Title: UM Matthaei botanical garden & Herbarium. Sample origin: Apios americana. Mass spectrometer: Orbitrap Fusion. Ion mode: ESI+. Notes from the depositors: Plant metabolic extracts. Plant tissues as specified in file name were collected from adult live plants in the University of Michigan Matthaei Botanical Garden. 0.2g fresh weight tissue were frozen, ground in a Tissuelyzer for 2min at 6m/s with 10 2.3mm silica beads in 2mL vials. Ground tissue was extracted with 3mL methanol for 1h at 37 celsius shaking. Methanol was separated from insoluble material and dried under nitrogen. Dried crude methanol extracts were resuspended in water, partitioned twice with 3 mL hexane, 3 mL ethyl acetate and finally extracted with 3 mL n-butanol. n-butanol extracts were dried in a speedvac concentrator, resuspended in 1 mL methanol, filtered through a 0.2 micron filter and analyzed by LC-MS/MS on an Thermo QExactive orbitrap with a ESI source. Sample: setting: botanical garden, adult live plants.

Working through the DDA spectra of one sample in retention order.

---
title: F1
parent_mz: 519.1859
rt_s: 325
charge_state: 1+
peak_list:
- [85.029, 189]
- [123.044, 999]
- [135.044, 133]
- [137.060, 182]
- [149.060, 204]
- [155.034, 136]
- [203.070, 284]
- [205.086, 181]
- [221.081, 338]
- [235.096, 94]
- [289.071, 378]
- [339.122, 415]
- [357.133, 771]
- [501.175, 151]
The ion is C26H31O11+. Estimated probability 1.00.
Fragment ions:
- 85.029 C4H5O2+
- 123.044 C7H7O2+
- 135.044 C8H7O2+
- 137.060 C8H9O2+
- 149.060 C9H9O2+
- 155.034 C7H7O4+
- 203.070 C12H11O3+
- 205.086 C12H13O3+
- 221.081 C12H13O4+
- 235.096 C13H15O4+
- 289.071 C15H13O6+
- 339.122 C20H19O5+ (loss of C6H12O6)
- 357.133 C20H21O6+ (loss of C6H10O5)
- 501.175 C26H29O10+ (loss of H2O)

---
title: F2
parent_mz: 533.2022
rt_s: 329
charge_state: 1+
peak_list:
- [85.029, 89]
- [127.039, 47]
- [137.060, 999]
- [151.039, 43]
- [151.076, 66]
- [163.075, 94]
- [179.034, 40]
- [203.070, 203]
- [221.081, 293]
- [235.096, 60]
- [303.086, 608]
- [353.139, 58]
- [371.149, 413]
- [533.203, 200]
The ion is C27H33O11+. Estimated probability 0.99.
Fragment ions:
- 85.029 C4H5O2+
- 127.039 C6H7O3+
- 137.060 C8H9O2+
- 151.039 C8H7O3+
- 151.076 C9H11O2+
- 163.075 C10H11O2+
- 179.034 C9H7O4+
- 203.070 C12H11O3+
- 221.081 C12H13O4+
- 235.096 C13H15O4+
- 303.086 C16H15O6+
- 353.139 C21H21O5+ (loss of C6H12O6)
- 371.149 C21H23O6+ (loss of C6H10O5)
- 533.203 C27H33O11+ (precursor)

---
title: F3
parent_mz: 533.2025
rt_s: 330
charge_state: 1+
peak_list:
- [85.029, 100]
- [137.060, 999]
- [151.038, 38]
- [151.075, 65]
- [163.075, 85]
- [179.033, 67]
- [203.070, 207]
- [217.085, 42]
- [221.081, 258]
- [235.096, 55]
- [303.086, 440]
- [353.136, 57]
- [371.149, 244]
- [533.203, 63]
The ion is C27H33O11+. Estimated probability 0.99.
Fragment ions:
- 85.029 C4H5O2+
- 137.060 C8H9O2+
- 151.075 C9H11O2+
- 163.075 C10H11O2+
- 179.033 C9H7O4+
- 203.070 C12H11O3+
- 217.085 C13H13O3+
- 221.081 C12H13O4+
- 235.096 C13H15O4+
- 303.086 C16H15O6+
- 371.149 C21H23O6+ (loss of C6H10O5)
- 533.203 C27H33O11+ (precursor)

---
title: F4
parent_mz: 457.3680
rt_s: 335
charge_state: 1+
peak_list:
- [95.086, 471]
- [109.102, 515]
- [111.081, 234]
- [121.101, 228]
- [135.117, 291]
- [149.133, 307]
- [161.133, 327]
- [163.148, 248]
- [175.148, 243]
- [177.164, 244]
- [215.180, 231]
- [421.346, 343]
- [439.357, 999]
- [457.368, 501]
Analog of 2a-Acetoxy-3,22-stictandione (CC(=O)OC1CC2(C)C(CCC3(C)C2CCC2C4(C)CCC(C)(C)C(=O)C4CCC23C)C(C)(C)C1=O); mass difference -42.0106, -C2H2O. Formula C30H48O3, [M+H]+. The link is tentative.
Fragment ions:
- 95.086 C7H11+
- 109.102 C8H13+
- 111.081 C7H11O+
- 121.101 C9H13+
- 135.117 C10H15+
- 149.133 C11H17+
- 161.133 C12H17+
- 163.148 C12H19+
- 175.148 C13H19+
- 177.164 C13H21+
- 215.180 C16H23+
- 421.346 C30H45O+ (loss of 2 H2O)
- 439.357 C30H47O2+ (loss of H2O)
- 457.368 C30H49O3+ (precursor)

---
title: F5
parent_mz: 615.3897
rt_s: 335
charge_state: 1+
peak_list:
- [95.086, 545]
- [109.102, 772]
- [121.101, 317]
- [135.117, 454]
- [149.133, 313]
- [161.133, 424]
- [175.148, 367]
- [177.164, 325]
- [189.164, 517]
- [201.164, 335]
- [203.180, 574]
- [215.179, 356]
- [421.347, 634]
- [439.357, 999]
Level 3: related to the [M+H]+ ion of a known compound, CC(=O)OCC1(C)C(OC(C)=O)CCC2(C)CC3CCC4C(=CC(=O)C5C(C)(C)C(OC(C)=O)CCC45C)CC3(C)CC21, with +O (+15.9949 Da). Ion C36H55O8+, neutral C36H54O8. Suggests an extra oxygen (hydroxylated or oxidized form). The link is tentative.
Fragment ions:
- 95.086 C7H11+
- 109.102 C8H13+
- 121.101 C9H13+
- 135.117 C10H15+
- 149.133 C11H17+
- 161.133 C12H17+
- 175.148 C13H19+
- 177.164 C13H21+
- 189.164 C14H21+
- 201.164 C15H21+
- 203.180 C15H23+
- 215.179 C16H23+
- 421.347 C30H45O+ (loss of C6H10O7)
- 439.357 C30H47O2+ (loss of C6H8O6)

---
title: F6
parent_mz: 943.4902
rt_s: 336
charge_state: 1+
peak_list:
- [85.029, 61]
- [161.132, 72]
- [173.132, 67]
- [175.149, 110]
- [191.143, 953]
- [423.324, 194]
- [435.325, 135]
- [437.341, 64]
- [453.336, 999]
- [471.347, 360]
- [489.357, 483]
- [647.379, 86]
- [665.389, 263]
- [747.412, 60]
Likely formula C47H74O19 ([M+H]+, ion C47H75O19+). Estimated probability 0.96.
Fragment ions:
- 85.029 C4H5O2+
- 161.132 C12H17+
- 173.132 C13H17+
- 175.149 C13H19+
- 191.143 C13H19O+
- 423.324 C29H43O2+
- 435.325 C30H43O2+
- 437.341 C30H45O2+
- 453.336 C30H45O3+
- 471.347 C30H47O4+
- 489.357 C30H49O5+
- 647.379 C36H55O10+
- 665.389 C36H57O11+
- 747.412 C44H59O10+ (loss of C3H16O9)

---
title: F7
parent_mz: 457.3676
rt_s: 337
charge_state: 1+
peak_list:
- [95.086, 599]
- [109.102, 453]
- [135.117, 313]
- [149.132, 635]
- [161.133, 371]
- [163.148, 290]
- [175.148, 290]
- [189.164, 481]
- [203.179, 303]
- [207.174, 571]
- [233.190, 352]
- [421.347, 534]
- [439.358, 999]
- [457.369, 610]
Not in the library, but it fragments like Soyaspongenol C (CC1(C)C=CC2(C)CCC3(C)C(=CCC4C5(C)CCC(O)C(C)(CO)C5CCC43C)C2C1) offset by +15.9949 = +O. So [M+H]+ of C30H48O3. Reads as an extra oxygen (hydroxylated or oxidized form). Treat the relationship as a lead only.
Fragment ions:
- 95.086 C7H11+
- 109.102 C8H13+
- 135.117 C10H15+
- 149.132 C11H17+
- 161.133 C12H17+
- 163.148 C12H19+
- 175.148 C13H19+
- 189.164 C14H21+
- 203.179 C15H23+
- 207.174 C14H23O+
- 233.190 C16H25O+
- 439.358 C30H47O2+ (loss of H2O)
- 457.369 C30H49O3+ (precursor)

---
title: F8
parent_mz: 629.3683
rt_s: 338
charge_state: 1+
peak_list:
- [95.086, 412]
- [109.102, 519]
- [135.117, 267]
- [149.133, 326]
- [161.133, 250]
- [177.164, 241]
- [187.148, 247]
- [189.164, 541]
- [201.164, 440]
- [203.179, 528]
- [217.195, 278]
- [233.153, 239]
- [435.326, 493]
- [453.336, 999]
The ion is C36H53O9+. Estimated probability 0.97.
Fragment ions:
- 95.086 C7H11+
- 109.102 C8H13+
- 135.117 C10H15+
- 149.133 C11H17+
- 161.133 C12H17+
- 177.164 C13H21+
- 187.148 C14H19+
- 189.164 C14H21+
- 201.164 C15H21+
- 203.179 C15H23+
- 217.195 C16H25+
- 233.153 C15H21O2+
- 435.326 C30H43O2+ (loss of C6H10O7)
- 453.336 C30H45O3+ (loss of C6H8O6)

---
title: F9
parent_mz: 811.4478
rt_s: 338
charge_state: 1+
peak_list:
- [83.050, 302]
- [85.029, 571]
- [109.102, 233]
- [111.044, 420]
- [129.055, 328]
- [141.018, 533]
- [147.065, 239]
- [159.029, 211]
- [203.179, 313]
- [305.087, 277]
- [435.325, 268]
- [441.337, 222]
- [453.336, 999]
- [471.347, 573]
Likely formula C42H66O15 ([M+H]+, ion C42H67O15+). Estimated probability 0.99.
Fragment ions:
- 83.050 C5H7O+
- 85.029 C4H5O2+
- 109.102 C8H13+
- 111.044 C6H7O2+
- 129.055 C6H9O3+
- 141.018 C6H5O4+
- 147.065 C6H11O4+
- 159.029 C6H7O5+
- 203.179 C15H23+
- 305.087 C12H17O9+
- 435.325 C30H43O2+
- 441.337 C29H45O3+
- 453.336 C30H45O3+
- 471.347 C30H47O4+

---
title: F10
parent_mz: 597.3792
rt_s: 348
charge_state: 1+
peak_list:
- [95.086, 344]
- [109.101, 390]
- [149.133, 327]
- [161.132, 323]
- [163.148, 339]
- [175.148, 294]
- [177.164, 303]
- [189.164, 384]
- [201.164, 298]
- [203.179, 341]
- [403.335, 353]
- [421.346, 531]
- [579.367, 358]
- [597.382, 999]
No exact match. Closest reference: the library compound, CC(=O)OCC1(C)C(OC(C)=O)CCC2(C)CC3CCC4C(=CC(=O)C5C(C)(C)C(OC(C)=O)CCC45C)CC3(C)CC21 ([M+H]+ 599.3942), shifted by -2.0157 (-H2). Ion C36H53O7+, neutral C36H52O7. Probably two fewer hydrogens (one more ring or double bond); the site is not known. The formula is firmer than the structure.
Fragment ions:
- 95.086 C7H11+
- 109.101 C8H13+
- 149.133 C11H17+
- 161.132 C12H17+
- 163.148 C12H19+
- 175.148 C13H19+
- 177.164 C13H21+
- 189.164 C14H21+
- 201.164 C15H21+
- 203.179 C15H23+
- 403.335 C30H43+ (loss of C6H10O7)
- 421.346 C30H45O+ (loss of C6H8O6)
- 579.367 C36H51O6+ (loss of H2O)
- 597.382 C36H53O7+ (precursor)

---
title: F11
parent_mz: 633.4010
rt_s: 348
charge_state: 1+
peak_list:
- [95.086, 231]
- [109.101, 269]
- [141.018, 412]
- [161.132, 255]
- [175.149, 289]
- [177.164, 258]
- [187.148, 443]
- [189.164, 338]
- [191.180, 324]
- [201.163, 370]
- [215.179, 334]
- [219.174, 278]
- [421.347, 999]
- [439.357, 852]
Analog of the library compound (CC(=O)OCC1(C)C(OC(C)=O)CCC2(C)CC3CCC4=C(CC(=O)C5C4(C)CCC(OC(C)=O)C5(C)C)CC3(C)CC21); mass difference +34.0055, +H2O2. So [M+H]+ of C36H56O9. Treat the relationship as a lead only.
Fragment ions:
- 95.086 C7H11+
- 109.101 C8H13+
- 141.018 C6H5O4+
- 161.132 C12H17+
- 175.149 C13H19+
- 177.164 C13H21+
- 187.148 C14H19+
- 189.164 C14H21+
- 191.180 C14H23+
- 201.163 C15H21+
- 215.179 C16H23+
- 219.174 C15H23O+
- 439.357 C30H47O2+ (loss of C6H10O7)

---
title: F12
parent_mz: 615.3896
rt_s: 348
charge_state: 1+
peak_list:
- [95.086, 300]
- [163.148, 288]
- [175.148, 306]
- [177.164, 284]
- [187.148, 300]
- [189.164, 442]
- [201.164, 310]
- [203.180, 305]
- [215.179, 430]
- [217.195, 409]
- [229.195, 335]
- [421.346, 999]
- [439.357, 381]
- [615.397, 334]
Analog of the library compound (CC(=O)OCC1(C)C(OC(C)=O)CCC2(C)CC3CCC4=C(CC(=O)C5C4(C)CCC(OC(C)=O)C5(C)C)CC3(C)CC21); mass difference +15.9949, +O. That gives C36H54O8 ([M+H]+). Reads as an extra oxygen (hydroxylated or oxidized form). Treat the relationship as a lead only.
Fragment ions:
- 95.086 C7H11+
- 163.148 C12H19+
- 175.148 C13H19+
- 177.164 C13H21+
- 187.148 C14H19+
- 189.164 C14H21+
- 201.164 C15H21+
- 203.180 C15H23+
- 215.179 C16H23+
- 217.195 C16H25+
- 229.195 C17H25+
- 421.346 C30H45O+ (loss of C6H10O7)
- 439.357 C30H47O2+ (loss of C6H8O6)

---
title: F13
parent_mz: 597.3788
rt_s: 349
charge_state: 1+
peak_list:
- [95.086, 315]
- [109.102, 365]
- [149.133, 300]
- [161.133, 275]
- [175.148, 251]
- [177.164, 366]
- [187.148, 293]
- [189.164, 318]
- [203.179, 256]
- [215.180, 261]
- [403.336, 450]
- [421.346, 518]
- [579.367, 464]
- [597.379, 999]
Level 3: related to the [M+H]+ ion of a known compound, CC(=O)OCC1(C)C(OC(C)=O)CCC2(C)CC3CCC4C(=CC(=O)C5C(C)(C)C(OC(C)=O)CCC45C)CC3(C)CC21, with -H2 (-2.0157 Da). Likely C36H52O7, observed as [M+H]+. Reads as two fewer hydrogens (one more ring or double bond). Treat the relationship as a lead only.
Fragment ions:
- 95.086 C7H11+
- 109.102 C8H13+
- 149.133 C11H17+
- 161.133 C12H17+
- 175.148 C13H19+
- 177.164 C13H21+
- 187.148 C14H19+
- 189.164 C14H21+
- 203.179 C15H23+
- 215.180 C16H23+
- 403.336 C30H43+ (loss of C6H10O7)
- 421.346 C30H45O+ (loss of C6H8O6)
- 579.367 C36H51O6+ (loss of H2O)
- 597.379 C36H53O7+ (precursor)

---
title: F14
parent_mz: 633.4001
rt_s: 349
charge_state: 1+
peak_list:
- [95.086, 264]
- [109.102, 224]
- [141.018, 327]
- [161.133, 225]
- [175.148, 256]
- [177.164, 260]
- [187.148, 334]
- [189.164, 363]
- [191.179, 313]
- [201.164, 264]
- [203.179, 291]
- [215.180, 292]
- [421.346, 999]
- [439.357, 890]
The ion is C36H57O9+. Estimated probability 1.00.
Fragment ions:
- 95.086 C7H11+
- 109.102 C8H13+
- 141.018 C6H5O4+
- 161.133 C12H17+
- 175.148 C13H19+
- 177.164 C13H21+
- 187.148 C14H19+
- 189.164 C14H21+
- 191.179 C14H23+
- 201.164 C15H21+
- 203.179 C15H23+
- 215.180 C16H23+
- 421.346 C30H45O+
- 439.357 C30H47O2+ (loss of C6H10O7)

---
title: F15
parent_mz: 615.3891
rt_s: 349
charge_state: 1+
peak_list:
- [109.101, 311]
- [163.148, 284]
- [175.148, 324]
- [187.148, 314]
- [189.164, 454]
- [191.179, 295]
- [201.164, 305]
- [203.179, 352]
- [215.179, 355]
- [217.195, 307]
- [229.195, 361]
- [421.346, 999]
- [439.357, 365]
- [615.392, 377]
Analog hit: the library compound | CC(=O)OCC1(C)C(OC(C)=O)CCC2(C)CC3CCC4=C(CC(=O)C5C4(C)CCC(OC(C)=O)C5(C)C)CC3(C)CC21 | [M+H]+ | delta +15.9949 | +O. Likely C36H54O8, observed as [M+H]+. Suggests an extra oxygen (hydroxylated or oxidized form). The link is tentative.
Fragment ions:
- 109.101 C8H13+
- 163.148 C12H19+
- 175.148 C13H19+
- 187.148 C14H19+
- 189.164 C14H21+
- 191.179 C14H23+
- 201.164 C15H21+
- 203.179 C15H23+
- 215.179 C16H23+
- 217.195 C16H25+
- 229.195 C17H25+
- 421.346 C30H45O+ (loss of C6H10O7)
- 439.357 C30H47O2+ (loss of C6H8O6)
- 615.392 C36H55O8+ (precursor)

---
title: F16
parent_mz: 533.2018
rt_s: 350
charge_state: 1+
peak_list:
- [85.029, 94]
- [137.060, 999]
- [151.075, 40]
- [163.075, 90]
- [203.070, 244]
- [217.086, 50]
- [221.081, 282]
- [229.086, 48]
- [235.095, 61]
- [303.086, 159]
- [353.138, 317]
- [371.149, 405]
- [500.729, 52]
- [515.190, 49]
The ion is C27H33O11+. Estimated probability 0.99.
Fragment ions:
- 85.029 C4H5O2+
- 137.060 C8H9O2+
- 163.075 C10H11O2+
- 203.070 C12H11O3+
- 217.086 C13H13O3+
- 221.081 C12H13O4+
- 229.086 C14H13O3+
- 303.086 C16H15O6+
- 353.138 C21H21O5+ (loss of C6H12O6)
- 371.149 C21H23O6+ (loss of C6H10O5)
- 515.190 C27H31O10+ (loss of H2O)

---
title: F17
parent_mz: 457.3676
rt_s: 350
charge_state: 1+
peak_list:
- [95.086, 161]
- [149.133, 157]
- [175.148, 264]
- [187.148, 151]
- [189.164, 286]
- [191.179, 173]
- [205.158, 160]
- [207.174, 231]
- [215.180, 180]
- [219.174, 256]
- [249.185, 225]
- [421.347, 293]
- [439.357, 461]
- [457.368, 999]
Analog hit: Protopanaxatriol | CC(C)=CCCC(C)(O)C1CCC2(C)C1C(O)CC1C3(C)CCC(O)C(C)(C)C3C(O)CC12C | [M+H-H2O]+ | delta -2.0157 | -H2. That gives C30H49O3+. The formula is firmer than the structure.
Fragment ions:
- 95.086 C7H11+
- 149.133 C11H17+
- 175.148 C13H19+
- 187.148 C14H19+
- 189.164 C14H21+
- 191.179 C14H23+
- 205.158 C14H21O+
- 207.174 C14H23O+
- 215.180 C16H23+
- 219.174 C15H23O+
- 421.347 C30H45O+ (loss of 2 H2O)
- 439.357 C30H47O2+ (loss of H2O)
- 457.368 C30H49O3+ (precursor)

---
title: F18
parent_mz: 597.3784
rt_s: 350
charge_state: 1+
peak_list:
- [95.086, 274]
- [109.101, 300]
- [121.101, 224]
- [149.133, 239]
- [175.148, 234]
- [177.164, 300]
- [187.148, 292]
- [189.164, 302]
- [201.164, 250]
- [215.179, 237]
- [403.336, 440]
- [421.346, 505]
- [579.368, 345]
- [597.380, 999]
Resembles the [M+H]+ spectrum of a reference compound (CC(=O)OCC1(C)C(OC(C)=O)CCC2(C)CC3CCC4=C(CC(=O)C5C4(C)CCC(OC(C)=O)C5(C)C)CC3(C)CC21, m/z 599.3942); the precursor differs by -H2. Ion C36H53O7+, neutral C36H52O7. Suggests two fewer hydrogens (one more ring or double bond). Treat the relationship as a lead only.
Fragment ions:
- 95.086 C7H11+
- 109.101 C8H13+
- 121.101 C9H13+
- 149.133 C11H17+
- 175.148 C13H19+
- 177.164 C13H21+
- 187.148 C14H19+
- 189.164 C14H21+
- 201.164 C15H21+
- 215.179 C16H23+
- 403.336 C30H43+ (loss of C6H10O7)
- 421.346 C30H45O+ (loss of C6H8O6)
- 579.368 C36H51O6+ (loss of H2O)
- 597.380 C36H53O7+ (precursor)

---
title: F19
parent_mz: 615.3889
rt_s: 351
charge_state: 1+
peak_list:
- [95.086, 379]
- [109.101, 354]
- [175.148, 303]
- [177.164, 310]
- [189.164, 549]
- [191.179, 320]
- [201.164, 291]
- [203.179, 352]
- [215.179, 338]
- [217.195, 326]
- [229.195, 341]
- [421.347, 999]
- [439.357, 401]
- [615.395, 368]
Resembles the [M+H]+ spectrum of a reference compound (CC(=O)OCC1(C)C(OC(C)=O)CCC2(C)CC3CCC4=C(CC(=O)C5C4(C)CCC(OC(C)=O)C5(C)C)CC3(C)CC21, m/z 599.3942); the precursor differs by +O. Ion C36H55O8+, neutral C36H54O8. Likely change: an extra oxygen (hydroxylated or oxidized form). The link is tentative.
Fragment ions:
- 95.086 C7H11+
- 109.101 C8H13+
- 175.148 C13H19+
- 177.164 C13H21+
- 189.164 C14H21+
- 191.179 C14H23+
- 201.164 C15H21+
- 203.179 C15H23+
- 215.179 C16H23+
- 217.195 C16H25+
- 229.195 C17H25+
- 421.347 C30H45O+ (loss of C6H10O7)
- 439.357 C30H47O2+ (loss of C6H8O6)
- 615.395 C36H55O8+ (precursor)

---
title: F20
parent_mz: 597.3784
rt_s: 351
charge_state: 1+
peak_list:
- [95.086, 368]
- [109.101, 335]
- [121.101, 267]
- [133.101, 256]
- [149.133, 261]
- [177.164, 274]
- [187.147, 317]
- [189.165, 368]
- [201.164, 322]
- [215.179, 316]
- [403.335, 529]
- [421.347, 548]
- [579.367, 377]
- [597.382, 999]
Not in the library, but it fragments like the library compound (CC(=O)OCC1(C)C(OC(C)=O)CCC2(C)CC3CCC4=C(CC(=O)C5C4(C)CCC(OC(C)=O)C5(C)C)CC3(C)CC21) offset by -2.0157 = -H2. Ion C36H53O7+, neutral C36H52O7. Suggests two fewer hydrogens (one more ring or double bond). The scaffold is a hypothesis.
Fragment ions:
- 95.086 C7H11+
- 109.101 C8H13+
- 121.101 C9H13+
- 133.101 C10H13+
- 149.133 C11H17+
- 177.164 C13H21+
- 187.147 C14H19+
- 189.165 C14H21+
- 201.164 C15H21+
- 215.179 C16H23+
- 403.335 C30H43+ (loss of C6H10O7)
- 421.347 C30H45O+ (loss of C6H8O6)
- 579.367 C36H51O6+ (loss of H2O)
- 597.382 C36H53O7+ (precursor)

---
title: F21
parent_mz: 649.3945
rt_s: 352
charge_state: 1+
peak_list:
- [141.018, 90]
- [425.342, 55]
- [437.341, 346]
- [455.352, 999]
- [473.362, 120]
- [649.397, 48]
Likely formula C36H56O10 ([M+H]+, ion C36H57O10+). Estimated probability 0.95.
Fragment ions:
- 141.018 C6H5O4+
- 425.342 C29H45O2+
- 437.341 C30H45O2+
- 455.352 C30H47O3+ (loss of C6H10O7)
- 473.362 C30H49O4+ (loss of C6H8O6)
- 649.397 C36H57O10+ (precursor)

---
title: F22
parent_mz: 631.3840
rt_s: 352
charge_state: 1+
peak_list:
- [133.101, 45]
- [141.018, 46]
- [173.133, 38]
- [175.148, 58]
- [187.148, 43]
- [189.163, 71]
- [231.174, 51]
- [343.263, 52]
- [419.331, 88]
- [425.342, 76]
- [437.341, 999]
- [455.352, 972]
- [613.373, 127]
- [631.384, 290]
The ion is C36H55O9+. Estimated probability 1.00.
Fragment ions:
- 133.101 C10H13+
- 141.018 C6H5O4+
- 175.148 C13H19+
- 187.148 C14H19+
- 189.163 C14H21+
- 231.174 C16H23O+
- 343.263 C23H35O2+
- 419.331 C30H43O+
- 425.342 C29H45O2+
- 437.341 C30H45O2+ (loss of C6H10O7)
- 455.352 C30H47O3+ (loss of C6H8O6)
- 613.373 C36H53O8+ (loss of H2O)
- 631.384 C36H55O9+ (precursor)

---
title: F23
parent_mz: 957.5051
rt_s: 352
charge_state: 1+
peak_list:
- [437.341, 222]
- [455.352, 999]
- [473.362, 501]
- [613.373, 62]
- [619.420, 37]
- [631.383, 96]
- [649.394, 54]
Likely formula C48H76O19 ([M+H]+, ion C48H77O19+). Estimated probability 0.93.
Fragment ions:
- 437.341 C30H45O2+
- 455.352 C30H47O3+
- 473.362 C30H49O4+
- 613.373 C36H53O8+
- 631.383 C36H55O9+
- 649.394 C36H57O10+
Candidates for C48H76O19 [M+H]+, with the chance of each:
- CC1OC(OC2C(OC3C(OC4CCC5(C)C(CCC6(C)C5CC=C5C7CC(C)(C)CC(O)C7(C)CC(=O)C56C)C4(C)CO)OC(C(=O)O)C(O)C3O)OC(CO)C(O)C2O)C(O)C(O)C1O (0.07)
- CC1OC(OC2C(OC3C(OC4CCC5(C)C(CCC6(C)C5C(=O)C=C5C7CC(C)(C)CC(O)C7(C)CCC56C)C4(C)CO)OC(C(=O)O)C(O)C3O)OC(CO)C(O)C2O)C(O)C(O)C1O (0.04)
- something else (0.89)

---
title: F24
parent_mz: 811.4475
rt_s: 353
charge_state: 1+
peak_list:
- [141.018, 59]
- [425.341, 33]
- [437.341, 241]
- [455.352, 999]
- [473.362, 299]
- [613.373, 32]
Likely formula C42H66O15 ([M+H]+, ion C42H67O15+). Estimated probability 0.92.
Fragment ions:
- 141.018 C6H5O4+
- 437.341 C30H45O2+
- 455.352 C30H47O3+
- 473.362 C30H49O4+
Candidates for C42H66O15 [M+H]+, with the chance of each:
- Azukisaponin III, CC1(C(=O)O)CCC2(C)CCC3(C)C(=CCC4C5(C)CCC(OC6OC(C(=O)O)C(O)C(O)C6OC6OC(CO)C(O)C(O)C6O)C(C)(CO)C5CCC43C)C2C1 (0.10)
- something else (0.90)

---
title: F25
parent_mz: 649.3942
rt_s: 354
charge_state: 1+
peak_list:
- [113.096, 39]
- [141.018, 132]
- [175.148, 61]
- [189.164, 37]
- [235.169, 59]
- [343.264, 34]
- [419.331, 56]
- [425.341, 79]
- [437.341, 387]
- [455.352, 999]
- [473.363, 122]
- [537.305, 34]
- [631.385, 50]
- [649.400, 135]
The ion is C36H57O10+. Estimated probability 1.00.
Fragment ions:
- 141.018 C6H5O4+
- 175.148 C13H19+
- 235.169 C15H23O2+
- 419.331 C30H43O+
- 425.341 C29H45O2+
- 437.341 C30H45O2+
- 455.352 C30H47O3+ (loss of C6H10O7)
- 473.363 C30H49O4+ (loss of C6H8O6)
- 631.385 C36H55O9+ (loss of H2O)
- 649.400 C36H57O10+ (precursor)

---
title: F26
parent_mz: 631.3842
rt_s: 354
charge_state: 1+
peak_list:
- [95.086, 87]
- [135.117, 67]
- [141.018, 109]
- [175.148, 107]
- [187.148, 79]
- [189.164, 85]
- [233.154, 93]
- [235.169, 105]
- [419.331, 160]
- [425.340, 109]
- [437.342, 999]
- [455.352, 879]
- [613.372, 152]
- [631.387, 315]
The ion is C36H55O9+. Estimated probability 1.00.
Fragment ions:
- 95.086 C7H11+
- 135.117 C10H15+
- 141.018 C6H5O4+
- 175.148 C13H19+
- 187.148 C14H19+
- 189.164 C14H21+
- 233.154 C15H21O2+
- 235.169 C15H23O2+
- 419.331 C30H43O+
- 425.340 C29H45O2+
- 437.342 C30H45O2+ (loss of C6H10O7)
- 455.352 C30H47O3+ (loss of C6H8O6)
- 613.372 C36H53O8+ (loss of H2O)
- 631.387 C36H55O9+ (precursor)

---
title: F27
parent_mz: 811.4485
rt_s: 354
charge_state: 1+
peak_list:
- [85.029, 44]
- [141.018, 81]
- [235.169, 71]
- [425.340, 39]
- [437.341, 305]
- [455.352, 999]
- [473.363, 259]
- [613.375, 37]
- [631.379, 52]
Likely formula C42H66O15 ([M+H]+, ion C42H67O15+). Estimated probability 0.91.
Fragment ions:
- 85.029 C4H5O2+
- 141.018 C6H5O4+
- 235.169 C15H23O2+
- 437.341 C30H45O2+
- 455.352 C30H47O3+
- 473.363 C30H49O4+
Candidates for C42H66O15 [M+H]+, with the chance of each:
- Azukisaponin III, CC1(C(=O)O)CCC2(C)CCC3(C)C(=CCC4C5(C)CCC(OC6OC(C(=O)O)C(O)C(O)C6OC6OC(CO)C(O)C(O)C6O)C(C)(CO)C5CCC43C)C2C1 (0.10)
- something else (0.90)

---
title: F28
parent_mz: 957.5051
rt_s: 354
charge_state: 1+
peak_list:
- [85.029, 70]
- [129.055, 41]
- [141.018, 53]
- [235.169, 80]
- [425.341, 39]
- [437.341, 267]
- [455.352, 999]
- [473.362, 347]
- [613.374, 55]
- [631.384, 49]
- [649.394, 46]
Likely formula C48H76O19 ([M+H]+, ion C48H77O19+). Estimated probability 0.93.
Fragment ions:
- 85.029 C4H5O2+
- 129.055 C6H9O3+
- 141.018 C6H5O4+
- 235.169 C15H23O2+
- 437.341 C30H45O2+
- 455.352 C30H47O3+
- 473.362 C30H49O4+
- 613.374 C36H53O8+
- 631.384 C36H55O9+
- 649.394 C36H57O10+
Candidates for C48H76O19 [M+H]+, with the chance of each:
- CC1OC(OC2C(OC3C(OC4CCC5(C)C(CCC6(C)C5CC=C5C7CC(C)(C)CC(O)C7(C)CC(=O)C56C)C4(C)CO)OC(C(=O)O)C(O)C3O)OC(CO)C(O)C2O)C(O)C(O)C1O (0.07)
- CC1OC(OC2C(OC3C(OC4CCC5(C)C(CCC6(C)C5C(=O)C=C5C7CC(C)(C)CC(O)C7(C)CCC56C)C4(C)CO)OC(C(=O)O)C(O)C3O)OC(CO)C(O)C2O)C(O)C(O)C1O (0.04)
- something else (0.89)

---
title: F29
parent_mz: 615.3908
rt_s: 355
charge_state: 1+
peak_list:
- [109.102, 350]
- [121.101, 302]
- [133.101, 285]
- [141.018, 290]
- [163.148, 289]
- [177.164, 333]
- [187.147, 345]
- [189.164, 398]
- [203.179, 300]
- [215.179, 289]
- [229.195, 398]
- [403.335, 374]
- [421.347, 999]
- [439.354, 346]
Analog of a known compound (CC(=O)OCC1(C)C(OC(C)=O)CCC2(C)CC3CCC4=C(CC(=O)C5C4(C)CCC(OC(C)=O)C5(C)C)CC3(C)CC21); mass difference +15.9949, +O. Formula C36H54O8, [M+H]+. Reads as an extra oxygen (hydroxylated or oxidized form). The formula is firmer than the structure.
Fragment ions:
- 109.102 C8H13+
- 121.101 C9H13+
- 133.101 C10H13+
- 141.018 C6H5O4+
- 163.148 C12H19+
- 177.164 C13H21+
- 187.147 C14H19+
- 189.164 C14H21+
- 203.179 C15H23+
- 215.179 C16H23+
- 229.195 C17H25+
- 421.347 C30H45O+ (loss of C6H10O7)

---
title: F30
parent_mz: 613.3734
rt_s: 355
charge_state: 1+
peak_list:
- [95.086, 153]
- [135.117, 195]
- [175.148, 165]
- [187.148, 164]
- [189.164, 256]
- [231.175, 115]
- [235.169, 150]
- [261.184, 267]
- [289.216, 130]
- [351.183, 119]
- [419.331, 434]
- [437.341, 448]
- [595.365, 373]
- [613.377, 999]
The ion is C36H53O8+. Estimated probability 0.99.
Fragment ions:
- 95.086 C7H11+
- 135.117 C10H15+
- 175.148 C13H19+
- 187.148 C14H19+
- 189.164 C14H21+
- 231.175 C16H23O+
- 235.169 C15H23O2+
- 261.184 C17H25O2+
- 289.216 C19H29O2+
- 419.331 C30H43O+ (loss of C6H10O7)
- 437.341 C30H45O2+ (loss of C6H8O6)
- 595.365 C36H51O7+ (loss of H2O)
- 613.377 C36H53O8+ (precursor)

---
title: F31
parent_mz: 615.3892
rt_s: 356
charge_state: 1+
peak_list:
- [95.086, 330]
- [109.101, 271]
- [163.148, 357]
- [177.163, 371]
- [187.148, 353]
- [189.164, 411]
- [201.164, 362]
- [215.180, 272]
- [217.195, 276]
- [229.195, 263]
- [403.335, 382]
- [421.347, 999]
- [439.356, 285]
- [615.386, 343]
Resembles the [M+H]+ spectrum of a known compound (CC(=O)OCC1(C)C(OC(C)=O)CCC2(C)CC3CCC4=C(CC(=O)C5C4(C)CCC(OC(C)=O)C5(C)C)CC3(C)CC21, m/z 599.3942); the precursor differs by +O. Ion C36H55O8+, neutral C36H54O8. Most simply an extra oxygen (hydroxylated or oxidized form), position undetermined. Treat the relationship as a lead only.
Fragment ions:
- 95.086 C7H11+
- 109.101 C8H13+
- 163.148 C12H19+
- 177.163 C13H21+
- 187.148 C14H19+
- 189.164 C14H21+
- 201.164 C15H21+
- 215.180 C16H23+
- 217.195 C16H25+
- 229.195 C17H25+
- 421.347 C30H45O+ (loss of C6H10O7)
- 439.356 C30H47O2+ (loss of C6H8O6)
- 615.386 C36H55O8+ (precursor)

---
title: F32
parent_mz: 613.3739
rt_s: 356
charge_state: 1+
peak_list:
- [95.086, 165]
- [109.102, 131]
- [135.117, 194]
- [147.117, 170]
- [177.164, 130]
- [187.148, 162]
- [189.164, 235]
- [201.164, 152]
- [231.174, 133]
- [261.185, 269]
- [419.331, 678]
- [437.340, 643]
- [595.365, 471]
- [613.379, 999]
Level 3: related to the [M+H]+ ion of a known compound, CC(=O)OCC1(C)C(OC(C)=O)CCC2(C)CC3CCC4C(=CC(=O)C5C(C)(C)C(OC(C)=O)CCC45C)CC3(C)CC21, with +O -H2 (+13.9793 Da). So [M+H]+ of C36H52O8. The link is tentative. May be an in-source fragment of F26.
Fragment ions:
- 95.086 C7H11+
- 109.102 C8H13+
- 135.117 C10H15+
- 147.117 C11H15+
- 177.164 C13H21+
- 187.148 C14H19+
- 189.164 C14H21+
- 201.164 C15H21+
- 231.174 C16H23O+
- 261.185 C17H25O2+
- 419.331 C30H43O+ (loss of C6H10O7)
- 437.340 C30H45O2+ (loss of C6H8O6)
- 595.365 C36H51O7+ (loss of H2O)
- 613.379 C36H53O8+ (precursor)

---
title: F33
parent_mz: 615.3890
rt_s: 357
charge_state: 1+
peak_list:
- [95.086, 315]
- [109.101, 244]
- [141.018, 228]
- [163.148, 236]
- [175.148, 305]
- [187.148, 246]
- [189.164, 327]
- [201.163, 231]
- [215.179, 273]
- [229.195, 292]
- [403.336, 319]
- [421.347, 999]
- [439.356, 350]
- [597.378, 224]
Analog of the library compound (CC(=O)OCC1(C)C(OC(C)=O)CCC2(C)CC3CCC4C(=CC(=O)C5C(C)(C)C(OC(C)=O)CCC45C)CC3(C)CC21); mass difference +15.9949, +O. So [M+H]+ of C36H54O8. Reads as an extra oxygen (hydroxylated or oxidized form). The formula is firmer than the structure.
Fragment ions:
- 95.086 C7H11+
- 109.101 C8H13+
- 141.018 C6H5O4+
- 163.148 C12H19+
- 175.148 C13H19+
- 187.148 C14H19+
- 189.164 C14H21+
- 201.163 C15H21+
- 215.179 C16H23+
- 229.195 C17H25+
- 421.347 C30H45O+ (loss of C6H10O7)
- 439.356 C30H47O2+ (loss of C6H8O6)
- 597.378 C36H53O7+ (loss of H2O)
